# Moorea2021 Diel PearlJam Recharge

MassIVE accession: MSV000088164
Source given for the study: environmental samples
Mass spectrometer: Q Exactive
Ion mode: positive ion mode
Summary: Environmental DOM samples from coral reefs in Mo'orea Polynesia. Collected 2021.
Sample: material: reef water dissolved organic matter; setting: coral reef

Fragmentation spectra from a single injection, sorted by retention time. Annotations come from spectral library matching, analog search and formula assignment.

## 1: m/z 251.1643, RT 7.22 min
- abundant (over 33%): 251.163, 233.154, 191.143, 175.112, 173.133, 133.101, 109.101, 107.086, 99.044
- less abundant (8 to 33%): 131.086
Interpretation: Composition C15H23O3+; not identified further. Estimated probability 1.00.
Peak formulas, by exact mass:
  m/z 99.044 C5H7O2+
  m/z 107.086 C8H11+
  m/z 109.101 C8H13+
  m/z 131.086 C10H11+
  m/z 133.101 C10H13+
  m/z 173.133 C13H17+ (loss of C2H6O3)
  m/z 175.112 C12H15O+ (loss of C3H8O2)
  m/z 191.143 C13H19O+ (loss of C2H4O2)
  m/z 233.154 C15H21O2+ (loss of H2O)
  m/z 251.163 precursor

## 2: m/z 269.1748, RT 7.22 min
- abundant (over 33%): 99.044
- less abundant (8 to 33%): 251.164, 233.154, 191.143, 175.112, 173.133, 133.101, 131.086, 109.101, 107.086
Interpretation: Composition C15H25O4+; not identified further. Estimated probability 1.00.
Peak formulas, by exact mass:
  m/z 99.044 C5H7O2+
  m/z 107.086 C8H11+
  m/z 109.101 C8H13+
  m/z 131.086 C10H11+
  m/z 133.101 C10H13+
  m/z 173.133 C13H17+ (loss of C2H8O4)
  m/z 175.112 C12H15O+ (loss of C3H10O3)
  m/z 191.143 C13H19O+ (loss of C2H6O3)
  m/z 233.154 C15H21O2+ (loss of 2 H2O)
  m/z 251.164 C15H23O3+ (loss of H2O)

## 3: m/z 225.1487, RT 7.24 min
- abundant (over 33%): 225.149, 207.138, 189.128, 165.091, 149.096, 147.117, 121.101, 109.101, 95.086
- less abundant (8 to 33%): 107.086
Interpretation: Level 3: related to the [M+H]+ ion of 7-methylidene-10-oxo-4-propan-2-ylundec-5-enoic acid, C=C(C=CC(CCC(=O)O)C(C)C)CCC(C)=O, with -C2H4 (-28.0313 Da). Formula C13H20O3, [M+H]+. Treat the relationship as a lead only.
Peak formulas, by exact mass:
  m/z 95.086 C7H11+
  m/z 107.086 C8H11+
  m/z 109.101 C8H13+
  m/z 121.101 C9H13+
  m/z 147.117 C11H15+ (loss of C2H6O3)
  m/z 149.096 C10H13O+ (loss of C3H8O2)
  m/z 165.091 C10H13O2+ (loss of C3H8O)
  m/z 189.128 C13H17O+ (loss of 2 H2O)
  m/z 207.138 C13H19O2+ (loss of H2O)
  m/z 225.149 precursor

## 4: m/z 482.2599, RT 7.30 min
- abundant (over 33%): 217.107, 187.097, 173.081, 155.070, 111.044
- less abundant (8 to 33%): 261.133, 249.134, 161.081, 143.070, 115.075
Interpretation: Likely formula C21H36O11 ([M+NH4]+, ion C21H40NO11+). Estimated probability 0.95.
Peak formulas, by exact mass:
  m/z 111.044 C6H7O2+
  m/z 115.075 C6H11O2+
  m/z 143.070 C7H11O3+
  m/z 155.070 C8H11O3+
  m/z 161.081 C7H13O4+
  m/z 173.081 C8H13O4+
  m/z 187.097 C9H15O4+
  m/z 217.107 C10H17O5+
  m/z 249.134 C11H21O6+
  m/z 261.133 C12H21O6+

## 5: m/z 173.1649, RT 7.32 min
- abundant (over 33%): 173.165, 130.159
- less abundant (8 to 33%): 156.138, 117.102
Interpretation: Likely formula C9H20N2O ([M+H]+, ion C9H21N2O+). Estimated probability 0.99.
Ranked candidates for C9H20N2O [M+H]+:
  1,1-dibutylurea, CCCCN(CCCC)C(N)=O (0.46)
  other (0.54)
Peak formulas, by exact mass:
  m/z 117.102 C5H13N2O+ (loss of C4H8)
  m/z 130.159 C8H20N+ (loss of HNCO)
  m/z 156.138 C9H18NO+ (loss of NH3)
  m/z 173.165 precursor

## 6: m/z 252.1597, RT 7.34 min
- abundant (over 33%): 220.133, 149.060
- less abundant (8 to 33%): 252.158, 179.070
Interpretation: Likely formula C14H21NO3 ([M+H]+, ion C14H22NO3+). Estimated probability 1.00.
Ranked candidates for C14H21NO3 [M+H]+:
  CCN(CC)C(=O)c1cccc(C(OC)OC)c1 (in silico) (0.14)
  N,N-diethyl-4-methoxy-3-(methoxymethyl)benzamide, CCN(CC)C(=O)c1ccc(OC)c(COC)c1 (0.04)
  other (0.82)
Peak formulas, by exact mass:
  m/z 149.060 C9H9O2+
  m/z 179.070 C10H11O3+ (loss of C4H11N)
  m/z 220.133 C13H18NO2+ (loss of CH4O)
  m/z 252.158 precursor

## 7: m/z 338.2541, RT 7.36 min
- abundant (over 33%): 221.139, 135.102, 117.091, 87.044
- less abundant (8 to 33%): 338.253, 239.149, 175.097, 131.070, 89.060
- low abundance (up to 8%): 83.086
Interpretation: Tentative composition C16H36NO6+. Estimated probability 0.71.
Peak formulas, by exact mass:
  m/z 83.086 C6H11+
  m/z 87.044 C4H7O2+
  m/z 89.060 C4H9O2+
  m/z 117.091 C6H13O2+
  m/z 131.070 C6H11O3+
  m/z 135.102 C6H15O3+
  m/z 175.097 C8H15O4+
  m/z 221.139 C10H21O5+
  m/z 239.149 C10H23O6+ (loss of C6H13N)
  m/z 338.253 precursor

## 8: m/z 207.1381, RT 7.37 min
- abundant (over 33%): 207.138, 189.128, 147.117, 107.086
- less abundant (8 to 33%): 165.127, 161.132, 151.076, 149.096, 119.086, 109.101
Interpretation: Composition C13H19O2+; not identified further. Estimated probability 1.00.
Peak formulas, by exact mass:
  m/z 107.086 C8H11+
  m/z 109.101 C8H13+ (loss of C5H6O2)
  m/z 119.086 C9H11+ (loss of C4H8O2)
  m/z 147.117 C11H15+ (loss of C2H4O2)
  m/z 149.096 C10H13O+ (loss of C3H6O)
  m/z 151.076 C9H11O2+ (loss of C4H8)
  m/z 161.132 C12H17+ (loss of CH2O2)
  m/z 165.127 C11H17O+ (loss of C2H2O)
  m/z 189.128 C13H17O+ (loss of H2O)
  m/z 207.138 precursor

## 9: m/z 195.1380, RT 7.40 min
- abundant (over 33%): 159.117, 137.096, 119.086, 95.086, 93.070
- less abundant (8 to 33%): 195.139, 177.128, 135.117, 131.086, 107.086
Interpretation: Composition C12H19O2+; not identified further. Estimated probability 1.00.
Peak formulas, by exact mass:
  m/z 93.070 C7H9+
  m/z 95.086 C7H11+
  m/z 107.086 C8H11+ (loss of C4H8O2)
  m/z 119.086 C9H11+ (loss of C3H8O2)
  m/z 131.086 C10H11+ (loss of C2H8O2)
  m/z 135.117 C10H15+ (loss of C2H4O2)
  m/z 137.096 C9H13O+ (loss of C3H6O)
  m/z 159.117 C12H15+ (loss of 2 H2O)
  m/z 177.128 C12H17O+ (loss of H2O)
  m/z 195.139 precursor

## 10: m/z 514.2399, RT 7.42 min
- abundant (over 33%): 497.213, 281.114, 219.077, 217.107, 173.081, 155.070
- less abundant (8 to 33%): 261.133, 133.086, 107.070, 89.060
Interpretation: Tentative composition C23H36N3O10+. Estimated probability 0.53.
Peak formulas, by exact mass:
  m/z 89.060 C4H9O2+
  m/z 107.070 C4H11O3+
  m/z 133.086 C6H13O3+
  m/z 155.070 C8H11O3+
  m/z 173.081 C8H13O4+
  m/z 217.107 C10H17O5+
  m/z 219.077 C11H11N2O3+
  m/z 261.133 C12H21O6+
  m/z 281.114 C13H17N2O5+
  m/z 497.213 C23H33N2O10+ (loss of NH3)

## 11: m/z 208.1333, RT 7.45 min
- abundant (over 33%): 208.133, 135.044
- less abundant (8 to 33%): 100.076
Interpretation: Composition C12H18NO2+; not identified further. Estimated probability 1.00.
Peak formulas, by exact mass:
  m/z 100.076 C5H10NO+
  m/z 135.044 C8H7O2+ (loss of C4H11N)
  m/z 208.133 precursor

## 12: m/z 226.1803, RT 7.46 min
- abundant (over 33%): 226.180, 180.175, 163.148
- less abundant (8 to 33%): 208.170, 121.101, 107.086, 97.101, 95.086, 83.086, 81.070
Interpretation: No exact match. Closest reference: Brassylic acid, O=C(O)CCCCCCCCCCCC(=O)O ([M+H-H2O]+ 227.1642), shifted by -0.9840 (+HN -O). That gives C13H24NO2+. Most simply O replaced by NH (such as acid to amide), position undetermined. The scaffold is a hypothesis.
Peak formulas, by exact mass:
  m/z 81.070 C6H9+
  m/z 83.086 C6H11+
  m/z 95.086 C7H11+
  m/z 97.101 C7H13+
  m/z 107.086 C8H11+
  m/z 121.101 C9H13+
  m/z 163.148 C12H19+ (loss of CH5NO2)
  m/z 180.175 C12H22N+ (loss of CH2O2)
  m/z 208.170 C13H22NO+ (loss of H2O)
  m/z 226.180 precursor

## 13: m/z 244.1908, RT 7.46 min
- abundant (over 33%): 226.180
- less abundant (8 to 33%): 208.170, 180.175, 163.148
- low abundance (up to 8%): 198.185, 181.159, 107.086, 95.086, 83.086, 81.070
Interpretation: Likely formula C13H25NO3 ([M+H]+, ion C13H26NO3+). Estimated probability 0.99.
Ranked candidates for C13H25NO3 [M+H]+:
  13-amino-13-oxotridecanoic acid, NC(=O)CCCCCCCCCCCC(=O)O (in silico) (0.21)
  other (0.79)
Peak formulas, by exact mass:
  m/z 81.070 C6H9+
  m/z 83.086 C6H11+
  m/z 95.086 C7H11+
  m/z 107.086 C8H11+
  m/z 163.148 C12H19+ (loss of CH7NO3)
  m/z 180.175 C12H22N+ (loss of CH2O2 + H2O)
  m/z 181.159 C12H21O+ (loss of CH5NO2)
  m/z 198.185 C12H24NO+ (loss of CH2O2)
  m/z 208.170 C13H22NO+ (loss of 2 H2O)
  m/z 226.180 C13H24NO2+ (loss of H2O)

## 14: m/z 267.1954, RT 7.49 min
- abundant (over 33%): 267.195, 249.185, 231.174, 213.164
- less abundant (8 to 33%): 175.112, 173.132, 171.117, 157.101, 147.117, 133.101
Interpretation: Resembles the [M+H-H2O]+ spectrum of aphidicolin (CC1(CO)C(O)CCC2(C)C1CCC1CC3CC12CCC3(O)CO, m/z 321.2424); the precursor differs by -C4H6. Ion formula C16H27O3+. Treat the relationship as a lead only.
Peak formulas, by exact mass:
  m/z 133.101 C10H13+
  m/z 147.117 C11H15+
  m/z 171.117 C13H15+ (loss of C3H12O3)
  m/z 173.132 C13H17+ (loss of C3H10O3)
  m/z 213.164 C16H21+ (loss of 3 H2O)
  m/z 231.174 C16H23O+ (loss of 2 H2O)
  m/z 249.185 C16H25O2+ (loss of H2O)
  m/z 267.195 precursor

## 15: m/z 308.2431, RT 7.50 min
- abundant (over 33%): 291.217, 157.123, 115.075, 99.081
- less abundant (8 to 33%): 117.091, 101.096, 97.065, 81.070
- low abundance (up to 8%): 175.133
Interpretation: Likely formula C15H30O5 ([M+NH4]+, ion C15H34NO5+). Estimated probability 0.92.
Peak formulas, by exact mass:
  m/z 81.070 C6H9+
  m/z 97.065 C6H9O+
  m/z 99.081 C6H11O+
  m/z 101.096 C6H13O+
  m/z 115.075 C6H11O2+
  m/z 117.091 C6H13O2+
  m/z 157.123 C9H17O2+
  m/z 175.133 C9H19O3+
  m/z 291.217 C15H31O5+ (loss of NH3)

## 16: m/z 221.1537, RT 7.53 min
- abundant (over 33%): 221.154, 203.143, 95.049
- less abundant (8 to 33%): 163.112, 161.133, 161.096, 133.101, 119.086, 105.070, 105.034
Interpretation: Composition C14H21O2+; not identified further. Estimated probability 1.00.
Peak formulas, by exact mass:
  m/z 95.049 C6H7O+
  m/z 105.034 C7H5O+
  m/z 105.070 C8H9+
  m/z 119.086 C9H11+
  m/z 133.101 C10H13+ (loss of C4H8O2)
  m/z 161.096 C11H13O+ (loss of C3H8O)
  m/z 161.133 C12H17+ (loss of C2H4O2)
  m/z 163.112 C11H15O+ (loss of C3H6O)
  m/z 203.143 C14H19O+ (loss of H2O)
  m/z 221.154 precursor

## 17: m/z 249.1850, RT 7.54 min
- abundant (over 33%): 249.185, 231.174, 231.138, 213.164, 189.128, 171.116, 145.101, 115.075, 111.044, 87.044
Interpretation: Composition C16H25O2+; not identified further. Estimated probability 0.99.
Peak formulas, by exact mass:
  m/z 87.044 C4H7O2+
  m/z 111.044 C6H7O2+
  m/z 115.075 C6H11O2+
  m/z 145.101 C11H13+
  m/z 171.116 C13H15+ (loss of C3H10O2)
  m/z 189.128 C13H17O+ (loss of C3H8O)
  m/z 213.164 C16H21+ (loss of 2 H2O)
  m/z 231.174 C16H23O+ (loss of H2O)
  m/z 249.185 precursor

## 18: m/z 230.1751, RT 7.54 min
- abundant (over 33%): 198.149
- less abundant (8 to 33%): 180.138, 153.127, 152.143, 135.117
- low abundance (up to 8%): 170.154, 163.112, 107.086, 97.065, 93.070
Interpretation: Likely formula C12H23NO3 ([M+H]+, ion C12H24NO3+). Estimated probability 1.00.
Peak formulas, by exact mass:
  m/z 93.070 C7H9+
  m/z 97.065 C6H9O+
  m/z 107.086 C8H11+
  m/z 135.117 C10H15+ (loss of C2H9NO3)
  m/z 152.143 C10H18N+ (loss of C2H6O3)
  m/z 153.127 C10H17O+ (loss of C2H7NO2)
  m/z 163.112 C11H15O+ (loss of CH9NO2)
  m/z 170.154 C10H20NO+ (loss of C2H4O2)
  m/z 180.138 C11H18NO+ (loss of CH6O2)
  m/z 198.149 C11H20NO2+ (loss of CH4O)

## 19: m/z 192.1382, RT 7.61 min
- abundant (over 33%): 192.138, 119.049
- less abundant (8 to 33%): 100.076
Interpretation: DEET, CCN(CC)C(=O)c1cccc(C)c1; C12H17NO, [M+H]+. No standard was run. Estimated probability 0.94.
Ranked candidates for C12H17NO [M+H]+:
  DEET, CCN(CC)C(=O)c1cccc(C)c1 (0.94)
  other (0.06)
Peak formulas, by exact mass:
  m/z 100.076 C5H10NO+ (loss of C7H8)
  m/z 119.049 C8H7O+ (loss of C4H11N)
  m/z 192.138 precursor

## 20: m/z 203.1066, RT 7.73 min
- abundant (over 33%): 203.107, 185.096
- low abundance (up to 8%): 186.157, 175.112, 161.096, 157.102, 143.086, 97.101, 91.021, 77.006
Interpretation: Composition C13H15O2+; not identified further. Estimated probability 1.00.
Peak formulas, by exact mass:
  m/z 143.086 C11H11+ (loss of C2H4O2)
  m/z 157.102 C12H13+ (loss of CH2O2)
  m/z 161.096 C11H13O+ (loss of C2H2O)
  m/z 175.112 C12H15O+ (loss of CO)
  m/z 185.096 C13H13O+ (loss of H2O)
  m/z 203.107 precursor

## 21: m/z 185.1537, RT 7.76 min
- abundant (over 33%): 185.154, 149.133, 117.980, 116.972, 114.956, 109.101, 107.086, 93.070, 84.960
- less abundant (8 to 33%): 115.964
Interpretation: Likely formula C11H20O2 ([M+H]+, ion C11H21O2+). Estimated probability 0.92.
Peak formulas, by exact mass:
  m/z 93.070 C7H9+ (loss of C4H12O2)
  m/z 107.086 C8H11+ (loss of C3H10O2)
  m/z 109.101 C8H13+ (loss of C3H8O2)
  m/z 149.133 C11H17+ (loss of 2 H2O)
  m/z 185.154 precursor

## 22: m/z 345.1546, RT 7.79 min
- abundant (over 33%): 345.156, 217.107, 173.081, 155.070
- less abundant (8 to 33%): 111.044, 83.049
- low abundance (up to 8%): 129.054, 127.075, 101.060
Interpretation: Composition C16H25O8+; not identified further. Estimated probability 0.99.
Peak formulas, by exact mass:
  m/z 83.049 C5H7O+
  m/z 101.060 C5H9O2+
  m/z 111.044 C6H7O2+
  m/z 127.075 C7H11O2+
  m/z 129.054 C6H9O3+
  m/z 155.070 C8H11O3+
  m/z 173.081 C8H13O4+
  m/z 217.107 C10H17O5+
  m/z 345.156 precursor

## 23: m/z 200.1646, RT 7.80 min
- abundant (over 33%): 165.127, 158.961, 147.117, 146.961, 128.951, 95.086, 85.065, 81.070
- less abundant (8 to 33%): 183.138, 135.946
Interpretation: Composition C11H22NO2+; not identified further. Estimated probability 0.96.
Peak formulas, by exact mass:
  m/z 81.070 C6H9+
  m/z 85.065 C5H9O+
  m/z 95.086 C7H11+
  m/z 147.117 C11H15+ (loss of 2 H2O + NH3)
  m/z 165.127 C11H17O+ (loss of H2O + NH3)
  m/z 183.138 C11H19O2+ (loss of NH3)

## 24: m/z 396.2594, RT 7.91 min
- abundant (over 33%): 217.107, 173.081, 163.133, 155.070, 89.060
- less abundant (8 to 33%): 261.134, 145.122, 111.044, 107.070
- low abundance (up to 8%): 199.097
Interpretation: Likely formula C18H34O8 ([M+NH4]+, ion C18H38NO8+). Estimated probability 1.00.
Ranked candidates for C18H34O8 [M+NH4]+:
  CCCCOCCOCCOC(=O)CCCCC(=O)OCCOCCO (in silico) (0.19)
  other (0.81)
Peak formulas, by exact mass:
  m/z 89.060 C4H9O2+
  m/z 107.070 C4H11O3+
  m/z 111.044 C6H7O2+
  m/z 145.122 C8H17O2+
  m/z 155.070 C8H11O3+
  m/z 163.133 C8H19O3+
  m/z 173.081 C8H13O4+
  m/z 199.097 C10H15O4+
  m/z 217.107 C10H17O5+

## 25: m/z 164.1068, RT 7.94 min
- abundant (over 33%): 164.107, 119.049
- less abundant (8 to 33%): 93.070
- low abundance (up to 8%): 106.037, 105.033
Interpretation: Composition C10H14NO+; not identified further. Estimated probability 1.00.
Peak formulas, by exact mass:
  m/z 93.070 C7H9+ (loss of C3H5NO)
  m/z 105.033 C7H5O+ (loss of C3H9N)
  m/z 119.049 C8H7O+ (loss of C2H7N)
  m/z 164.107 precursor

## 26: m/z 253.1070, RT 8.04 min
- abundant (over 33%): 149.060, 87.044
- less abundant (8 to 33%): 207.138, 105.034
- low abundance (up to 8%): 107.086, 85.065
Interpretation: Likely formula C13H16O5 ([M+H]+, ion C13H17O5+). Estimated probability 0.98.
Ranked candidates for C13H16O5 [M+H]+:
  2-(2-acetyloxyethoxy)ethyl benzoate, CC(=O)OCCOCCOC(=O)c1ccccc1 (in silico) (0.17)
  2-hydroxyethyl 2-(2-phenyl-1,3-dioxolan-2-yl)acetate, O=C(CC1(c2ccccc2)OCCO1)OCCO (0.05)
  other (0.78)
Peak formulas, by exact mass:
  m/z 85.065 C5H9O+
  m/z 87.044 C4H7O2+
  m/z 105.034 C7H5O+
  m/z 107.086 C8H11+
  m/z 149.060 C9H9O2+

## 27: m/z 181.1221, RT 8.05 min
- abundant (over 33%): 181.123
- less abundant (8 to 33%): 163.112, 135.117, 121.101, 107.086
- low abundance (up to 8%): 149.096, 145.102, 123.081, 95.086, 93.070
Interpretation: Dihydroactinidiolide, C11H16O2, [M+H]+, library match (level 2). SMILES CC1(C)CCCC2(C)OC(=O)C=C12.
Peak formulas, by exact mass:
  m/z 93.070 C7H9+ (loss of C4H8O2)
  m/z 95.086 C7H11+ (loss of C4H6O2)
  m/z 107.086 C8H11+ (loss of C3H6O2)
  m/z 121.101 C9H13+ (loss of C2H4O2)
  m/z 123.081 C8H11O+ (loss of C3H6O)
  m/z 135.117 C10H15+ (loss of CH2O2)
  m/z 145.102 C11H13+ (loss of 2 H2O)
  m/z 163.112 C11H15O+ (loss of H2O)
  m/z 181.123 precursor

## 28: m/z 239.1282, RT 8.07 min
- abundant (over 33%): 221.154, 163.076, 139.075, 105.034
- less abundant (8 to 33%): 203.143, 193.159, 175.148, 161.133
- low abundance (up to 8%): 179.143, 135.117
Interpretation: Likely formula C13H18O4 ([M+H]+, ion C13H19O4+). Estimated probability 0.93.
Peak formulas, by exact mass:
  m/z 105.034 C7H5O+
  m/z 135.117 C10H15+
  m/z 139.075 C8H11O2+
  m/z 161.133 C12H17+ (loss of CH2O4)
  m/z 163.076 C10H11O2+ (loss of C3H8O2)

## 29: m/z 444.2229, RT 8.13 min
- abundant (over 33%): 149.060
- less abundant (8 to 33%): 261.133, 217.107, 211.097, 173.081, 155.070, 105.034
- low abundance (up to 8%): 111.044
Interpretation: Likely formula C21H30O9 ([M+NH4]+, ion C21H34NO9+). Class: Benzene and substituted derivatives. Estimated probability 1.00.
Ranked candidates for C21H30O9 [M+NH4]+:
  O=C(CCCCC(=O)OCCOCCOC(=O)c1ccccc1)OCCOCCO (in silico) (0.13)
  O=C(O)CCCCC(=O)OCCOCCOCCOCCOC(=O)c1ccccc1 (0.08)
  other (0.79)
Peak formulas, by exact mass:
  m/z 105.034 C7H5O+
  m/z 111.044 C6H7O2+
  m/z 149.060 C9H9O2+
  m/z 155.070 C8H11O3+
  m/z 173.081 C8H13O4+
  m/z 211.097 C11H15O4+
  m/z 217.107 C10H17O5+
  m/z 261.133 C12H21O6+

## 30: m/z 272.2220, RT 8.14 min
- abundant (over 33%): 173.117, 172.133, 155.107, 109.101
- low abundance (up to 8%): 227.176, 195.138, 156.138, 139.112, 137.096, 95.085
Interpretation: Composition C15H30NO3+; not identified further. Estimated probability 1.00.
Peak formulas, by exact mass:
  m/z 95.085 C7H11+
  m/z 109.101 C8H13+
  m/z 137.096 C9H13O+
  m/z 139.112 C9H15O+
  m/z 155.107 C9H15O2+
  m/z 156.138 C9H18NO+
  m/z 172.133 C9H18NO2+
  m/z 173.117 C9H17O3+ (loss of C6H13N)
  m/z 195.138 C12H19O2+ (loss of C3H11NO)

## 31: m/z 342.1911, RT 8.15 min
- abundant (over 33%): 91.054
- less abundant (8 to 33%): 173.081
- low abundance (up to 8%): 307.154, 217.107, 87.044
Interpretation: Likely formula C17H24O6 ([M+NH4]+, ion C17H28NO6+). Estimated probability 0.99.
Peak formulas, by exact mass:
  m/z 87.044 C4H7O2+
  m/z 91.054 C7H7+
  m/z 173.081 C8H13O4+
  m/z 217.107 C10H17O5+
  m/z 307.154 C17H23O5+ (loss of H2O + NH3)

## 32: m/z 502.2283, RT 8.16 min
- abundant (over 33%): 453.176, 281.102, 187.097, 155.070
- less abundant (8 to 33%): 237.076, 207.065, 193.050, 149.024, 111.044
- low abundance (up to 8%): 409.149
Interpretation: Likely formula C23H32O11 ([M+NH4]+, ion C23H36NO11+). Class: Carboxylic acids and derivatives. Estimated probability 0.91.
Peak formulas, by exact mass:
  m/z 111.044 C6H7O2+
  m/z 149.024 C8H5O3+
  m/z 155.070 C8H11O3+
  m/z 187.097 C9H15O4+
  m/z 193.050 C10H9O4+
  m/z 207.065 C11H11O4+
  m/z 237.076 C12H13O5+
  m/z 281.102 C14H17O6+
  m/z 409.149 C20H25O9+ (loss of C3H11NO2)
  m/z 453.176 C22H29O10+ (loss of CH7NO)

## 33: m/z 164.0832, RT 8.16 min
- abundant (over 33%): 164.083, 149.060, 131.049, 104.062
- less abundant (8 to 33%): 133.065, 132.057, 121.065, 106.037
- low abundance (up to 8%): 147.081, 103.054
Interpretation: Formula only (level 4): ion C10H12O2+; adduct uncertain.
Peak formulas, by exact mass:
  m/z 103.054 C8H7+ (loss of C2H5O2)
  m/z 104.062 C8H8+•
  m/z 121.065 C8H9O+ (loss of C2H3O)
  m/z 131.049 C9H7O+ (loss of CH5O)
  m/z 132.057 C9H8O+•
  m/z 133.065 C9H9O+ (loss of CH3O)
  m/z 147.081 C10H11O+ (loss of HO)
  m/z 149.060 C9H9O2+ (loss of CH3)
  m/z 164.083 precursor

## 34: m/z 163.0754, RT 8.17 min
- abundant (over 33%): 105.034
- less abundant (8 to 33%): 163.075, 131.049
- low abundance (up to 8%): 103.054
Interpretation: Composition C10H11O2+; not identified further. Estimated probability 1.00.
Peak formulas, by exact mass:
  m/z 103.054 C8H7+ (loss of C2H4O2)
  m/z 105.034 C7H5O+ (loss of C3H6O)
  m/z 131.049 C9H7O+ (loss of CH4O)
  m/z 163.075 precursor

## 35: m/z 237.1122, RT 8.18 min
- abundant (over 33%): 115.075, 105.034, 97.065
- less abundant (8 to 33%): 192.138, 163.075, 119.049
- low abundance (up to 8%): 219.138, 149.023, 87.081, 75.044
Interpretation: Likely formula C13H16O4 ([M+H]+, ion C13H17O4+). Class: Benzene and substituted derivatives. Estimated probability 0.94.
Peak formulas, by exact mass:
  m/z 75.044 C3H7O2+
  m/z 87.081 C5H11O+
  m/z 97.065 C6H9O+
  m/z 105.034 C7H5O+
  m/z 115.075 C6H11O2+
  m/z 119.049 C8H7O+
  m/z 149.023 C8H5O3+ (loss of C5H12O)
  m/z 163.075 C10H11O2+ (loss of C3H6O2)

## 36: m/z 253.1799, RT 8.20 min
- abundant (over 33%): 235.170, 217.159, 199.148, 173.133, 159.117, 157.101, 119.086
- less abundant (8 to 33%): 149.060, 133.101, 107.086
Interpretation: Likely formula C15H24O3 ([M+H]+, ion C15H25O3+). Estimated probability 0.83.
Peak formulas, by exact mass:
  m/z 107.086 C8H11+
  m/z 119.086 C9H11+
  m/z 133.101 C10H13+
  m/z 157.101 C12H13+ (loss of C3H12O3)
  m/z 159.117 C12H15+ (loss of C3H10O3)
  m/z 173.133 C13H17+ (loss of C2H8O3)
  m/z 199.148 C15H19+ (loss of 3 H2O)
  m/z 217.159 C15H21O+ (loss of 2 H2O)
  m/z 235.170 C15H23O2+ (loss of H2O)

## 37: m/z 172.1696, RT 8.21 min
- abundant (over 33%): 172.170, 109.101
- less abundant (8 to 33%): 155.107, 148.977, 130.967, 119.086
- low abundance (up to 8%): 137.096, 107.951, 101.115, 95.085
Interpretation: Composition C10H22NO+; not identified further. Estimated probability 0.98.
Peak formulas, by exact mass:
  m/z 95.085 C7H11+ (loss of C3H11NO)
  m/z 109.101 C8H13+ (loss of C2H9NO)
  m/z 172.170 precursor

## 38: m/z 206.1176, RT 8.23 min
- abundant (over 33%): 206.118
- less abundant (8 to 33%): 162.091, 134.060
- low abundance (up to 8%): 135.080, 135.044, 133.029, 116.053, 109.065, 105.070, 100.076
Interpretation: Composition C12H16NO2+; not identified further. Estimated probability 1.00.
Peak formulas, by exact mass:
  m/z 100.076 C5H10NO+
  m/z 105.070 C8H9+
  m/z 109.065 C7H9O+ (loss of C5H7NO)
  m/z 133.029 C8H5O2+ (loss of C4H11N)
  m/z 134.060 C8H8NO+ (loss of C4H8O)
  m/z 135.044 C8H7O2+ (loss of C4H9N)
  m/z 135.080 C9H11O+ (loss of C3H5NO)
  m/z 162.091 C10H12NO+ (loss of C2H4O)
  m/z 206.118 precursor
